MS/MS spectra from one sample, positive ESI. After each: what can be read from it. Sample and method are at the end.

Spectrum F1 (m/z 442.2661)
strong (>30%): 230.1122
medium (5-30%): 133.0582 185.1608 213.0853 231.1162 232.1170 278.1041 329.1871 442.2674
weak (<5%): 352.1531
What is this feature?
Likely formula C20H35N5O6 ([M+H]+, ion C20H36N5O6+). (p = 0.92). Retention time: 1.0 min.
Ranked candidates for C20H35N5O6 [M+H]+: CCC(C)C(N)C(=O)NC(C(=O)N1CCCC1C(=O)NC(CC(N)=O)C(=O)O)C(C)C (in silico) (0.10) | CC(C)CC(N)C(=O)NC(C(=O)N1CCCC1C(=O)NC(CC(N)=O)C(=O)O)C(C)C (in silico) (0.07) | other (0.83)
Peak formulas, by exact mass: m/z 213.0853 C9H13N2O4+ | m/z 230.1122 C9H16N3O4+ | m/z 329.1871 C19H25N2O3+ | m/z 442.2674 precursor

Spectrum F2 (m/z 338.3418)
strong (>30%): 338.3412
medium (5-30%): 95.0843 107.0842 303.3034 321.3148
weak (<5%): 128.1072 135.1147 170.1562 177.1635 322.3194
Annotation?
The ion is C22H44NO+. (p = 0.95). Retention time: 13.2 min.
Peak formulas, by exact mass: m/z 95.0843 C7H11+ | m/z 107.0842 C8H11+ | m/z 128.1072 C7H14NO+ | m/z 135.1147 C10H15+ | m/z 177.1635 C13H21+ | m/z 303.3034 C22H39+ (loss of H2O + NH3) | m/z 321.3148 C22H41O+ (loss of NH3) | m/z 338.3412 precursor

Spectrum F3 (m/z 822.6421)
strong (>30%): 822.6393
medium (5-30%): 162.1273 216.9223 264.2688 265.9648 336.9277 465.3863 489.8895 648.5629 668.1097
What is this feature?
[M+H]+ of PC O-40:5, C48H88NO7P (rule-based lipid annotation). Retention time: 14.0 min.
Peak formulas, by exact mass: m/z 162.1273 C11H16N+ | m/z 264.2688 C18H34N+ | m/z 648.5629 C37H79NO5P+ | m/z 822.6393 precursor

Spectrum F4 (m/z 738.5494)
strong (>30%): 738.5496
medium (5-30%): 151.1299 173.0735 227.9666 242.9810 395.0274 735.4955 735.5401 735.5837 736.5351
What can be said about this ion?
[M+H]+ of PC O-34:5, C42H76NO7P (rule-based lipid annotation). Retention time: 13.8 min.

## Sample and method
Organism or sample type: Streptococcus vestibularis
Mass spectrometer: maXis
Material: biofilm extract
Dataset: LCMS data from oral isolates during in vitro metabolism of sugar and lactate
